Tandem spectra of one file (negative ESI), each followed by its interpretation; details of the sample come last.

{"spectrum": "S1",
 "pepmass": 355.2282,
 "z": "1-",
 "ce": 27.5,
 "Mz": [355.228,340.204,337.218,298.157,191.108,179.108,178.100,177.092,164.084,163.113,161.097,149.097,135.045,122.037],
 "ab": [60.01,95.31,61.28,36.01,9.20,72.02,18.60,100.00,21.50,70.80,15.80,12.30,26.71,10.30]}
Ion C23H31O3-, likely [M-H]- of C23H32O3; structure open.
Peak formulas, by exact mass: 355.228 C23H31O3- (precursor) | 340.204 C22H28O3-• | 337.218 C23H29O2- | 298.157 C19H22O3-• | 191.108 C12H15O2- | 179.108 C11H15O2- | 178.100 C11H14O2-• | 177.092 C11H13O2- | 164.084 C10H12O2-• | 163.113 C11H15O- | 161.097 C11H13O- | 149.097 C10H13O- | 135.045 C8H7O2- | 122.037 C7H6O2-•

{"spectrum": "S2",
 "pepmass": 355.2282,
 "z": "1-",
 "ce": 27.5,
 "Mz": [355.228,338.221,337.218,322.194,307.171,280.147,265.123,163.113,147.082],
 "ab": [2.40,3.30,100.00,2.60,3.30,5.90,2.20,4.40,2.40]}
Ion C23H31O3-, likely [M-H]- of C23H32O3; structure open.
Peak formulas, by exact mass: 355.228 C23H31O3- (precursor) | 337.218 C23H29O2- | 163.113 C11H15O-
Candidates for C23H32O3 [M-H]-, with the chance of each: Cc1cc(O)c(C(C)(C)C)cc1C(O)c1cc(C(C)(C)C)c(O)cc1C (in silico): 0.15 | Cc1cc(C(O)c2cc(C)c(O)c(C(C)(C)C)c2)cc(C(C)(C)C)c1O (in silico): 0.03 | not listed: 0.82

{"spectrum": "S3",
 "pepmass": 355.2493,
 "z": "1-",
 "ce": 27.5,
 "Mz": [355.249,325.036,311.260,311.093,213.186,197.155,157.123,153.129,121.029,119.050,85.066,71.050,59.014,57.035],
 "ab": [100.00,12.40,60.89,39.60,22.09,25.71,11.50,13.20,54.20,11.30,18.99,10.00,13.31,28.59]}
The ion is C20H35O5-.
Peak formulas, by exact mass: 355.249 C20H35O5- (precursor) | 311.260 C19H35O3- | 213.186 C13H25O2- | 197.155 C12H21O2- | 157.123 C9H17O2- | 153.129 C10H17O- | 121.029 C7H5O2- | 119.050 C8H7O- | 85.066 C5H9O- | 71.050 C4H7O- | 59.014 C2H3O2- | 57.035 C3H5O-

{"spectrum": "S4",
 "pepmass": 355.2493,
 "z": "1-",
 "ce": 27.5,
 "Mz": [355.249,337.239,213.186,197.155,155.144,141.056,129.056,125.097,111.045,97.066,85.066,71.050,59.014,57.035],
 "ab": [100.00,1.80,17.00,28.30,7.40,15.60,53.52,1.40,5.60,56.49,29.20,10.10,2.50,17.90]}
The ion is C20H35O5-.
Peak formulas, by exact mass: 355.249 C20H35O5- (precursor) | 213.186 C13H25O2- | 197.155 C12H21O2- | 155.144 C10H19O- | 141.056 C7H9O3- | 129.056 C6H9O3- | 111.045 C6H7O2- | 97.066 C6H9O- | 85.066 C5H9O- | 71.050 C4H7O- | 59.014 C2H3O2- | 57.035 C3H5O-

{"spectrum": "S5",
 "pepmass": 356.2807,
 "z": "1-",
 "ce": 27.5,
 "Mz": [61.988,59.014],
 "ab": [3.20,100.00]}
Ion C20H38NO4-, likely [M-H]- of C20H39NO4; structure open.
Peak formulas, by exact mass: 59.014 C2H3O2-

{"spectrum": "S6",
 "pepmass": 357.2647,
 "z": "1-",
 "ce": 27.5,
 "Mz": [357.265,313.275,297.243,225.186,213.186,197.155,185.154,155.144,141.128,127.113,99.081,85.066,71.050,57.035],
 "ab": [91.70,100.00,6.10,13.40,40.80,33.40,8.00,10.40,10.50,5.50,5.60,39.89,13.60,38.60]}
Tentative composition C20H37O5-.
Peak formulas, by exact mass: 357.265 C20H37O5- (precursor) | 313.275 C19H37O3- | 297.243 C18H33O3- | 225.186 C14H25O2- | 213.186 C13H25O2- | 197.155 C12H21O2- | 185.154 C11H21O2- | 155.144 C10H19O- | 141.128 C9H17O- | 127.113 C8H15O- | 99.081 C6H11O- | 85.066 C5H9O- | 71.050 C4H7O- | 57.035 C3H5O-

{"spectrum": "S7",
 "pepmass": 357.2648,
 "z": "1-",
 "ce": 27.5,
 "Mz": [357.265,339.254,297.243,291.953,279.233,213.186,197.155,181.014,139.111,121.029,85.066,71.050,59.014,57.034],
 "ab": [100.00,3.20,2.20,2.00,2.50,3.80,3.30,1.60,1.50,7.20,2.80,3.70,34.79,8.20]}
The ion is C20H37O5-.
Peak formulas, by exact mass: 357.265 C20H37O5- (precursor) | 339.254 C20H35O4- | 297.243 C18H33O3- | 279.233 C18H31O2- | 213.186 C13H25O2- | 197.155 C12H21O2- | 121.029 C7H5O2- | 85.066 C5H9O- | 71.050 C4H7O- | 59.014 C2H3O2- | 57.034 C3H5O-

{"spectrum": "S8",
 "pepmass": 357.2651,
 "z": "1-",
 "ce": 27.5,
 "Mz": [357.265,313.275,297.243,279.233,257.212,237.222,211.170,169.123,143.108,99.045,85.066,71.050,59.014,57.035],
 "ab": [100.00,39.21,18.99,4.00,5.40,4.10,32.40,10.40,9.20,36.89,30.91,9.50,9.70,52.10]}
The ion is C20H37O5-.
Peak formulas, by exact mass: 357.265 C20H37O5- (precursor) | 313.275 C19H37O3- | 297.243 C18H33O3- | 279.233 C18H31O2- | 257.212 C15H29O3- | 237.222 C16H29O- | 211.170 C13H23O2- | 169.123 C10H17O2- | 143.108 C8H15O2- | 99.045 C5H7O2- | 85.066 C5H9O- | 71.050 C4H7O- | 59.014 C2H3O2- | 57.035 C3H5O-

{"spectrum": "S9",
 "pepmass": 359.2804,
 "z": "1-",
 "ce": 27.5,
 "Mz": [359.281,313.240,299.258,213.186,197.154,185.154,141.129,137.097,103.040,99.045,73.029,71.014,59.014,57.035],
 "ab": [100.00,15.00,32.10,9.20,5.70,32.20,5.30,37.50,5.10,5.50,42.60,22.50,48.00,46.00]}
The ion is C20H39O5-.
Peak formulas, by exact mass: 359.281 C20H39O5- (precursor) | 299.258 C18H35O3- | 213.186 C13H25O2- | 197.154 C12H21O2- | 185.154 C11H21O2- | 141.129 C9H17O- | 137.097 C9H13O- | 103.040 C4H7O3- | 99.045 C5H7O2- | 73.029 C3H5O2- | 71.014 C3H3O2- | 59.014 C2H3O2- | 57.035 C3H5O-

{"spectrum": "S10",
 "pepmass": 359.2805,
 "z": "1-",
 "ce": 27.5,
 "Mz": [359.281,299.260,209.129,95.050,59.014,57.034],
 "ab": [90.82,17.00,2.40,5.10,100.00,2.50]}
Tentative composition C20H39O5-.
Peak formulas, by exact mass: 359.281 C20H39O5- (precursor) | 299.260 C18H35O3- | 95.050 C6H7O- | 59.014 C2H3O2-

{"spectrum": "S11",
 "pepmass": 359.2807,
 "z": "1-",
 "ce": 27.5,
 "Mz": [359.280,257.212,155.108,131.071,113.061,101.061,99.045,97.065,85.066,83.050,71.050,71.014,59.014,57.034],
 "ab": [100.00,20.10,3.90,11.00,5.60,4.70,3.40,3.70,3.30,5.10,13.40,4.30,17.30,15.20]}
The ion is C20H39O5-.
Peak formulas, by exact mass: 359.280 C20H39O5- (precursor) | 257.212 C15H29O3- | 155.108 C9H15O2- | 131.071 C6H11O3- | 113.061 C6H9O2- | 101.061 C5H9O2- | 99.045 C5H7O2- | 97.065 C6H9O- | 85.066 C5H9O- | 83.050 C5H7O- | 71.050 C4H7O- | 71.014 C3H3O2- | 59.014 C2H3O2- | 57.034 C3H5O-

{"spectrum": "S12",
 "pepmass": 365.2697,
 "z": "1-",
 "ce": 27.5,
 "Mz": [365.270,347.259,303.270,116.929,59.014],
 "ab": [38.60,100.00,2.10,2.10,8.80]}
The ion is C22H37O4-.
Peak formulas, by exact mass: 365.270 C22H37O4- (precursor) | 347.259 C22H35O3- | 59.014 C2H3O2-

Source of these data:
Species named by the depositors: Triticum aestivum
Acquired on: Q Exactive
Dataset: Reference metabolome of Triticum aestivum, several tissues, redundant spectra removed
